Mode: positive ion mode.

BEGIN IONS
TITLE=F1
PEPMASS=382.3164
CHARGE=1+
81.0701 10 C6H9+
93.0701 9 C7H9+
95.0855 10 C7H11+
107.0856 12 C8H11+
109.1013 12 C8H13+
115.1118 51 C7H15O+
117.0910 40 C6H13O2+
119.0857 10 C9H11+
121.1011 11 C9H13+
133.1012 10 C10H13+
173.1537 100 C10H21O2+
319.2285 9
333.1702 11
333.2074 10
347.1860 9
347.2229 11
365.2909 27 C19H41O6+ (loss of NH3)
382.3108 36
END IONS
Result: Likely formula C19H40O6 ([M+NH4]+, ion C19H44NO6+). Class: Organooxygen compounds. Estimated probability 0.97. Retention time: 9.8 min.

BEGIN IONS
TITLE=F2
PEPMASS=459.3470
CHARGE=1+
81.0701 62 C6H9+
93.0700 63 C7H9+
95.0492 73 C6H7O+
95.0856 83 C7H11+
105.0699 59 C8H9+
107.0856 78 C8H11+
109.0648 39 C7H9O+
109.1012 56 C8H13+
119.0856 88 C9H11+
121.1012 59 C9H13+
133.1013 55 C10H13+
145.1014 46 C11H13+
147.1170 40 C11H15+
157.1013 40 C12H13+
159.1170 100 C12H15+
175.1119 43 C12H15O+
175.1483 43 C13H19+
177.1275 40 C12H17O+
END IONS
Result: Composition C29H47O4+; not identified further. Estimated probability 1.00. Retention time: 9.8 min.

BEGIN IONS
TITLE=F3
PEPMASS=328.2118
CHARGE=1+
93.0699 3
95.0856 3
109.1012 3
151.0391 5 C8H7O3+
153.0547 2
169.0497 3
181.0496 3
191.1067 7
199.0601 29 C9H11O5+
209.1172 25 C12H17O3+
219.1018 4
237.1121 9
247.1696 3
255.1229 31 C13H19O5+ (loss of C4H11N)
265.1800 60 C16H25O3+ (loss of CH5NO2)
293.1742 10 C17H25O4+ (loss of H2O + NH3)
293.2102 3
311.1856 100 C17H27O5+ (loss of NH3)
END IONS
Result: Likely formula C17H26O5 ([M+NH4]+, ion C17H30NO5+). Estimated probability 0.95. Retention time: 9.8 min.

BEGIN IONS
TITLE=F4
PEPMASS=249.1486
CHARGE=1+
85.0649 100 C5H9O+
95.0855 2
107.0492 6 C7H7O+
113.0233 2
119.0856 2
121.1012 5 C9H13+
135.0805 23 C9H11O+
147.0805 2
149.0598 21 C9H9O2+
175.0760 2
175.1118 17 C12H15O+ (loss of C3H6O2)
179.0703 11 C10H11O3+ (loss of C5H10)
189.1274 2
213.1277 2
231.1381 27 C15H19O2+ (loss of H2O)
249.1488 27 C15H21O3+ (precursor)
END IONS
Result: Composition C15H21O3+; not identified further. Estimated probability 1.00. Retention time: 9.8 min.

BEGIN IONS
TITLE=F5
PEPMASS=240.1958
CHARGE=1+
81.0701 41 C6H9+
83.0857 36 C6H11+
93.0700 14 C7H9+
95.0856 99 C7H11+
97.1012 31 C7H13+
107.0856 12 C8H11+
109.1013 63 C8H13+
111.0805 14 C7H11O+
119.0856 20 C9H11+
133.1012 24
147.1169 13 C11H15+ (loss of C3H11NO2)
151.1482 14 C11H19+ (loss of C3H7NO2)
175.1482 98 C13H19+ (loss of CH7NO2)
180.1747 13 C12H22N+ (loss of C2H4O2)
193.1588 55 C13H21O+ (loss of CH5NO)
211.1695 26 C13H23O2+ (loss of CH3N)
222.1853 29 C14H24NO+ (loss of H2O)
240.1959 100 C14H26NO2+ (precursor)
END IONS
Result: Composition C14H26NO2+; not identified further. Estimated probability 1.00. Retention time: 9.8 min.

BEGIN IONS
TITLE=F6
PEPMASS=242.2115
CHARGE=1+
81.0701 58 C6H9+
83.0857 45 C6H11+
95.0856 100 C7H11+
97.1013 71 C7H13+
107.0856 20 C8H11+
109.1013 64 C8H13+
111.1169 18 C8H15+
119.0856 16 C9H11+
121.1013 18 C9H13+
123.1169 38 C9H15+
125.0962 17 C8H13O+
133.1013 33 C10H13+
147.1169 21 C11H15+ (loss of C3H13NO2)
151.1120 14
189.1639 88 C14H21+ (loss of 2 H2O + NH3)
207.1745 44 C14H23O+ (loss of H2O + NH3)
225.1851 14 C14H25O2+ (loss of NH3)
242.2122 32 C14H28NO2+ (precursor)
END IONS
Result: Composition C14H28NO2+; not identified further. Estimated probability 1.00. Retention time: 9.9 min.

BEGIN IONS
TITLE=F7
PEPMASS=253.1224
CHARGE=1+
95.0856 7 C7H11+
105.0336 6 C7H5O+
107.0856 7 C8H11+
109.1013 8
119.0856 6 C9H11+
121.1013 6 C9H13+
135.1168 11
137.0961 10 C9H13O+
141.0911 7
147.1169 6
151.1119 6
175.0755 86 C11H11O2+ (loss of C6H6)
175.1481 5
193.1014 9 C15H13+ (loss of C2H4O2)
207.0809 9 C15H11O+ (loss of C2H6O)
221.1538 6
235.1120 100 C17H15O+ (loss of H2O)
253.1224 77 C17H17O2+ (precursor)
END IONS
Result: Likely formula C17H16O2 ([M+H]+, ion C17H17O2+). Estimated probability 0.93. Retention time: 9.9 min.

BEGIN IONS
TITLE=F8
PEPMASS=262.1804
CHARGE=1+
81.0699 4 C6H9+
85.0650 7 C5H9O+
93.0700 10 C7H9+
94.0652 10 C6H8N+
95.0856 37 C7H11+
109.1013 32 C8H13+
113.0598 14 C6H9O2+
119.0858 12 C9H11+
127.1119 11 C8H15O+
137.0962 23 C9H13O+
141.1275 77 C9H17O+
155.1067 6 C9H15O2+
169.1224 59 C10H17O2+ (loss of C6H7N)
202.1317 4
230.1542 37 C15H20NO+ (loss of CH4O)
244.1400 4
244.1774 4
262.1803 100 C16H24NO2+ (precursor)
END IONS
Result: Composition C16H24NO2+; not identified further. Estimated probability 0.99. Retention time: 9.9 min.

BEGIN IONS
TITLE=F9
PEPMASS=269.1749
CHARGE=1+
95.0856 6 C7H11+
107.0855 5 C8H11+
109.1012 19 C8H13+
111.0805 3
125.0961 5 C8H13O+
135.0805 12 C9H11O+
137.0961 9 C9H13O+
139.0754 13 C8H11O2+
149.1326 13 C11H17+
151.1482 12 C11H19+
167.1432 9 C11H19O+
175.1482 5 C13H19+ (loss of C2H6O4)
191.1431 8 C13H19O+ (loss of C2H6O3)
193.1588 9 C13H21O+ (loss of C2H4O3)
195.1380 100 C12H19O2+ (loss of C3H6O2)
237.1486 6 C14H21O3+ (loss of CH4O)
252.0969 5
269.1743 14 C15H25O4+ (precursor)
END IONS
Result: Likely formula C15H24O4 ([M+H]+, ion C15H25O4+). Estimated probability 0.91. Retention time: 9.9 min.

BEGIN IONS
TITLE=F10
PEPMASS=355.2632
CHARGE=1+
81.0701 37 C6H9+
95.0855 8 C7H11+
99.0805 52 C6H11O+
103.0755 5 C5H11O2+
105.0700 5 C8H9+
107.0857 7 C8H11+
109.1013 6 C8H13+
121.1013 6 C9H13+
157.1015 5 C12H13+
159.1170 7 C12H15+
171.1170 100 C13H15+
239.1798 53 C18H23+
251.1797 41 C19H23+
269.1902 36 C19H25O+ (loss of C5H10O)
287.2008 45 C19H27O2+ (loss of C5H8)
302.2196 5
337.2531 7 C24H33O+ (loss of H2O)
355.2640 26 C24H35O2+ (precursor)
END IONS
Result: Composition C24H35O2+; not identified further. Estimated probability 1.00. Retention time: 9.9 min.

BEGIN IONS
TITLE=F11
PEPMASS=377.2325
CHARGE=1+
81.0701 23 C6H9+
93.0700 17 C7H9+
95.0856 100 C7H11+
107.0856 17 C8H11+
109.0648 12 C7H9O+
109.1014 13 C8H13+
119.0856 15 C9H11+
121.1012 15 C9H13+
123.0805 32 C8H11O+
133.1012 13 C10H13+
135.0806 12 C9H11O+
135.1169 11 C10H15+
143.0857 14 C11H11+
145.1014 18 C11H13+
147.0805 13 C10H11O+
157.1013 12 C12H13+
159.1169 13 C12H15+
377.2315 71 C22H33O5+ (precursor)
END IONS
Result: Composition C22H33O5+; not identified further. Estimated probability 1.00. Retention time: 9.9 min.

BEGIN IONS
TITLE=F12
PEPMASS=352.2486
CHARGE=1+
81.0701 25 C6H9+
95.0857 47 C7H11+
109.1013 19 C8H13+
121.1013 14 C9H13+
127.0754 18 C7H11O2+
215.1435 17
239.1633 21
257.1540 23 C17H21O2+ (loss of C3H13NO2)
275.1638 20 C17H23O3+ (loss of C3H11NO)
285.1484 21
285.1845 25 C19H25O2+ (loss of CH9NO2)
289.2156 15 C19H29O2+ (loss of CH5NO2)
299.1998 17 C20H27O2+ (loss of 2 H2O + NH3)
303.1585 20
303.1949 20 C19H27O3+ (loss of CH7NO)
317.2110 100 C20H29O3+ (loss of H2O + NH3)
334.2013 14
335.2218 72 C20H31O4+ (loss of NH3)
END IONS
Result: Likely formula C20H30O4 ([M+NH4]+, ion C20H34NO4+). Estimated probability 0.93. Retention time: 9.9 min.

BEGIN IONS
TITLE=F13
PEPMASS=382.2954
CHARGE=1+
81.0700 22 C6H9+
89.0598 31
93.0700 22 C7H9+
95.0856 29 C7H11+
107.0856 28 C8H11+
109.1013 28 C8H13+
119.0856 18 C9H11+
121.1013 25 C9H13+
123.0806 18 C8H11O+
133.1012 20 C10H13+
147.1168 21 C11H15+
233.1541 30
261.1852 74
263.1648 21
301.2164 27 C20H29O2+ (loss of C2H11NO2)
319.2272 100 C20H31O3+ (loss of C2H9NO)
329.2482 20 C22H33O2+ (loss of 2 H2O + NH3)
347.2588 57 C22H35O3+ (loss of H2O + NH3)
END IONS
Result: Likely formula C22H36O4 ([M+NH4]+, ion C22H40NO4+). Estimated probability 0.94. Retention time: 10.0 min.

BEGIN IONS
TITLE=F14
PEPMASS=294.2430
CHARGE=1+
81.0701 18 C6H9+
85.1014 6 C6H13+
89.0598 67
95.0857 8 C7H11+
107.0856 7 C8H11+
109.0649 10 C7H9O+
109.1013 14 C8H13+
121.1013 6 C9H13+
126.0915 16 C7H12NO+
133.1013 6 C10H13+
137.0963 10 C9H13O+
147.1169 6 C11H15+
151.0966 14
201.1847 6 C12H25O2+ (loss of C6H7N)
213.1640 15 C16H21+ (loss of C2H11NO2)
231.1746 10 C16H23O+ (loss of C2H9NO)
249.1851 100 C16H25O2+ (loss of C2H7N)
277.2380 8
END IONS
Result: Composition C18H32NO2+; not identified further. Estimated probability 1.00. Retention time: 10.0 min.

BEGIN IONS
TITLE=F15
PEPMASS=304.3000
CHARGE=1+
81.0700 1
91.0543 41 C7H7+
95.0856 1
99.0441 1
212.2375 24 C14H30N+ (loss of C7H8)
227.1433 1
268.3005 1
269.1539 1
286.1869 1
287.1647 2
304.3002 100 C21H38N+ (precursor)
END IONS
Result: Benzododecinium, CCCCCCCCCCCC[N+](C)(C)Cc1ccccc1 or a close isomer (C21H38N, [M]+). Class: Benzene and substituted derivatives. Estimated probability 0.95. Retention time: 10.0 min.
Chance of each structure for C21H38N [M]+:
Benzododecinium, CCCCCCCCCCCC[N+](C)(C)Cc1ccccc1 95%
other 5%

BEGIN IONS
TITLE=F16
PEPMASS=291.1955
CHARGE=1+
81.0692 4 C6H9+
95.0856 5 C7H11+
107.0856 5 C8H11+
109.0649 5 C7H9O+
109.1013 5 C8H13+
121.1013 6 C9H13+
123.0805 7 C8H11O+
133.1012 4 C10H13+
135.0805 12 C9H11O+
151.0755 6 C9H11O2+
173.1324 5 C13H17+
191.1431 100 C13H19O+
215.1435 4 C15H19O+ (loss of C3H8O2)
231.1384 5 C15H19O2+ (loss of C3H8O)
233.1539 6 C15H21O2+ (loss of C3H6O)
259.1347 6
273.1868 13
291.1976 30 C18H27O3+ (precursor)
END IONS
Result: Composition C18H27O3+; not identified further. Estimated probability 1.00. Retention time: 10.0 min.

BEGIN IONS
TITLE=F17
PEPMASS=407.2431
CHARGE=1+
81.0701 6 C6H9+
95.0856 7 C7H11+
119.0856 5 C9H11+
121.0650 7 C8H9O+
159.1170 5 C12H15+
203.1069 6 C13H15O2+
213.1278 6 C15H17O+
231.1018 12 C14H15O3+
259.1331 8 C16H19O3+
287.1281 29
301.1802 45 C19H25O3+
311.2005 10 C21H27O2+ (loss of C2H8O4)
329.2114 32 C21H29O3+ (loss of C2H6O3)
339.1959 15 C22H27O3+ (loss of CH8O3)
357.2064 100 C22H29O4+ (loss of CH6O2)
375.2172 12 C22H31O5+ (loss of CH4O)
389.2324 5 C23H33O5+ (loss of H2O)
407.2430 7 C23H35O6+ (precursor)
END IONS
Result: Likely formula C23H34O6 ([M+H]+, ion C23H35O6+). Estimated probability 0.90. Retention time: 10.0 min.

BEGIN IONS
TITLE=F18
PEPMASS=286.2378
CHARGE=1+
81.0701 9 C6H9+
83.0857 5 C6H11+
93.0699 4
95.0856 14 C7H11+
97.1012 5 C7H13+
107.0856 5 C8H11+
109.1012 12 C8H13+
121.1012 9 C9H13+
135.1168 12 C10H15+
138.1277 5 C9H16N+
149.1326 4
152.1435 6 C10H18N+
191.1795 14 C14H23+ (loss of C2H9NO3)
208.2061 16 C14H26N+ (loss of C2H6O3)
209.1901 9 C14H25O+ (loss of C2H7NO2)
226.2166 4
236.2010 8 C15H26NO+ (loss of CH6O2)
254.2116 100 C15H28NO2+ (loss of CH4O)
END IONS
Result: Likely formula C16H31NO3 ([M+H]+, ion C16H32NO3+). Estimated probability 0.99. Retention time: 10.0 min.

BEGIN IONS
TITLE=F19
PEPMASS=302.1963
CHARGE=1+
95.0856 8 C7H11+
109.0649 8 C7H9O+
111.0804 16 C7H11O+
139.0755 12 C8H11O2+
141.0910 13 C8H13O2+
151.0754 15 C9H11O2+
165.1276 8 C11H17O+
167.1068 56 C10H15O2+
169.0860 44 C9H13O3+
179.1432 23 C12H19O+
197.1536 23 C12H21O2+
207.1380 20 C13H19O2+ (loss of C2H9NO3)
211.1329 50 C12H19O3+ (loss of C3H9NO2)
225.1485 57 C13H21O3+ (loss of C2H7NO2)
235.1694 7
253.1436 100 C14H21O4+ (loss of CH7NO)
267.1593 50 C15H23O4+ (loss of H2O + NH3)
285.1699 9 C15H25O5+ (loss of NH3)
END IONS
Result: Composition C15H28NO5+; not identified further. Estimated probability 1.00. Retention time: 10.1 min.

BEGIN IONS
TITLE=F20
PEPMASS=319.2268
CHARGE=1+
81.0701 23 C6H9+
95.0856 33 C7H11+
107.0856 22 C8H11+
109.1013 23 C8H13+
119.0856 20 C9H11+
121.1013 26 C9H13+
133.1012 19 C10H13+
159.1171 15 C12H15+
173.1326 25 C13H17+
207.1381 21 C13H19O2+
217.1588 23 C15H21O+
219.1382 23 C14H19O2+
245.1536 20 C16H21O2+ (loss of C4H10O)
261.1852 17 C17H25O2+ (loss of C3H6O)
283.2053 18 C20H27O+ (loss of 2 H2O)
289.2164 25 C19H29O2+ (loss of CH2O)
301.2159 100 C20H29O2+ (loss of H2O)
319.2265 62 C20H31O3+ (precursor)
END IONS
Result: Composition C20H31O3+; not identified further. Estimated probability 1.00. Retention time: 10.1 min.

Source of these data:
Source given for the study: environmental samples
MS platform: Q Exactive
Study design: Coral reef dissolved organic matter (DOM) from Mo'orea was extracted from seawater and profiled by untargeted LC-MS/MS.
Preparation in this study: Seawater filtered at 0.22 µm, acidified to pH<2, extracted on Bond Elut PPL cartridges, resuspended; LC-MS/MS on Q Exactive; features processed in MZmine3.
Setting: coral reef, Mo'orea
Method: Q Exactive LC-MS/MS, PPL extract
Material: seawater DOM (PPL extract)
Dataset: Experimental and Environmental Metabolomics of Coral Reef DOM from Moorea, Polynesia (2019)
